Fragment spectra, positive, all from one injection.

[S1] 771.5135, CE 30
81.0698;2 (C6H9+)
83.0854;2 (C6H11+)
95.0854;3 (C7H11+)
97.1010;2
109.1012;2 (C8H13+)
176.9923;2 (C3H7NaO5P+)
195.0029;43 (C3H9NaO6P+)
229.1189;8
229.1242;14
229.1292;14
229.1335;4
229.1401;9
229.1490;2
229.1559;2 (C14H22NaO+)
229.1635;1
577.5179;7
771.5135;100 (C40H77NaO10P+ precursor)
Result: Best ion formula, uncertain: C40H77NaO10P+.

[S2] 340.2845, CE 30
83.0489;27 (C5H7O+)
89.0594;12
102.0911;10 (C5H12NO+)
184.1695;11 (C11H22NO+)
209.1644;6
229.1324;12
323.2068;15
340.2840;100 (C20H38NO3+ precursor)
Result: Composition C20H38NO3+; not identified further. Confidence 0.91.

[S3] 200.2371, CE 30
57.0698;14 (C4H9+)
71.0855;7 (C5H11+)
85.1011;2 (C6H13+)
182.1178;1
200.2373;100 (C13H30N+ precursor)
Result: Composition C13H30N+; not identified further. Class: Organonitrogen compounds. Confidence 1.00.

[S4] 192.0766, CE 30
56.0495;4 (C3H6N+)
72.0444;6 (C3H6NO+)
100.0755;7
104.0527;7
109.0648;5 (C7H9O+ (C2HN3O lost))
119.0491;80 (C8H7O+ (CH3N3O lost))
120.0807;19 (C8H10N+ (CN2O2 lost))
144.0653;4
146.0714;8 (C8H8N3+ (CH2O2 lost))
160.0505;10 (C8H6N3O+ (CH4O lost))
174.0662;100 (C9H8N3O+ (H2O lost))
192.0768;62 (C9H10N3O2+ precursor)
Result: Composition C9H10N3O2+; not identified further. Confidence 0.97.

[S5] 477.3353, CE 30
53.0377;4 (C4H5+)
84.0806;4 (C5H10N+)
105.0697;3
112.0994;10
131.1179;6 (C6H15N2O+)
192.0561;3
221.0954;15
229.1334;4
239.1059;88
283.2630;14 (C18H35O2+)
477.3352;100 (C24H49N2O5S+ precursor)
Result: Ion C24H49N2O5S+, likely [M+H]+ of C24H48N2O5S; structure open. Class: Diazinanes. Confidence 0.95.
Ranked candidates for C24H48N2O5S [M+H]+: CCCCCCCCCCCCCCCC(=O)OCCN1CCN(CCS(=O)(=O)O)CC1 (in silico): 0.23; other: 0.77

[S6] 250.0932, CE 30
136.0618;100 (C5H6N5+)
229.1215;5
229.1262;7
229.1299;10
229.1342;9
229.1376;6
250.0934;45 (C10H12N5O3+ precursor)
Result: Composition C10H12N5O3+; not identified further. Confidence 0.94.
Ranked candidates: Adenosine, Nc1ncnc2c1ncn2C1OC(CO)C(O)C1O as [M+H-H2O]+: 0.21; Nc1ncnc2c1ncn2C1OC(CO)C1C=O as [M+H]+: 0.04; 2-(6-aminopurin-9-yl)-5-methyl-2,3-dihydrofuran-3,4-diol, CC1=C(O)C(O)C(n2cnc3c(N)ncnc32)O1 as [M+H]+: 0.03; other: 0.72

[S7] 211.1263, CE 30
61.0106;18 (C2H5S+)
89.0418;100 (C4H9S+)
211.1262;56 (C11H19N2S+ precursor)
Result: Composition C11H19N2S+; not identified further. Confidence 0.97.
Ranked candidates for C11H18N2S [M+H]+: 1-(2-ethylsulfanylethyl)-4,5,6,7-tetrahydrobenzimidazole, CCSCCn1cnc2c1CCCC2: 0.32; 1-(3-methylsulfanylpropyl)-4,5,6,7-tetrahydrobenzimidazole, CSCCCn1cnc2c1CCCC2: 0.04; other: 0.64

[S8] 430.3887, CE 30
57.0698;8 (C4H9+)
71.0855;5 (C5H11+)
110.0711;7
123.0790;6
124.0868;11
229.1200;3
229.1226;5
229.1262;8
229.1300;8
229.1346;8
229.1370;6
229.1401;3
311.2943;100 (C20H39O2+)
430.3888;83 (C25H52NO4+ precursor)
Result: Composition C25H52NO4+; not identified further. Confidence 0.93.
Ranked candidates for C25H52NO4 [M]+: bis(2-hydroxyethyl)-methyl-(2-octadecanoyloxyethyl)azanium, CCCCCCCCCCCCCCCCCC(=O)OCC[N+](C)(CCO)CCO: 0.36; other: 0.64

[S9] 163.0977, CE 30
54.0339;30 (C3H4N+)
81.0447;22 (C4H5N2+ (C4H6N2 lost))
122.0714;26 (C6H8N3+ (C2H3N lost))
163.0980;100 (C8H11N4+ precursor)
Result: Composition C8H11N4+; not identified further. Confidence 1.00.

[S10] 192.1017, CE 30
119.0491;100 (C8H7O+ (C3H7NO lost))
120.0806;37 (C8H10N+ (C3H4O2 lost))
160.0509;9
174.0661;12
192.1018;14 (C11H14NO2+ precursor)
Result: Composition C11H14NO2+; not identified further. Possibly formed in the source. Confidence 0.99.

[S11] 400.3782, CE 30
55.0542;3 (C4H7+)
57.0698;1 (C4H9+)
69.0698;2 (C5H9+)
70.0651;5 (C4H8N+)
83.0854;1 (C6H11+)
88.0756;10 (C4H10NO+)
97.1011;1
102.0912;4 (C5H12NO+)
229.1224;1
229.1255;2
229.1298;2
229.1323;1
229.1349;2
338.3416;19 (C22H44NO+ (C2H6O2 lost))
382.3679;1 (C24H48NO2+ (H2O lost))
400.3782;100 (C24H50NO3+ precursor)
Result: Composition C24H50NO3+; not identified further. Class: Organonitrogen compounds. Confidence 1.00.

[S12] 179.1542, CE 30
41.0386;2 (C3H5+)
42.0338;1 (C2H4N+)
43.0542;4 (C3H7+)
57.0699;5 (C4H9+)
71.0855;6 (C5H11+)
95.0604;2 (C5H7N2+ (C6H12 lost))
109.0760;28 (C6H9N2+ (C5H10 lost))
123.0917;15 (C7H11N2+ (C4H8 lost))
137.0822;4
179.1542;100 (C11H19N2+ precursor)
Result: Composition C11H19N2+; not identified further. Confidence 1.00.
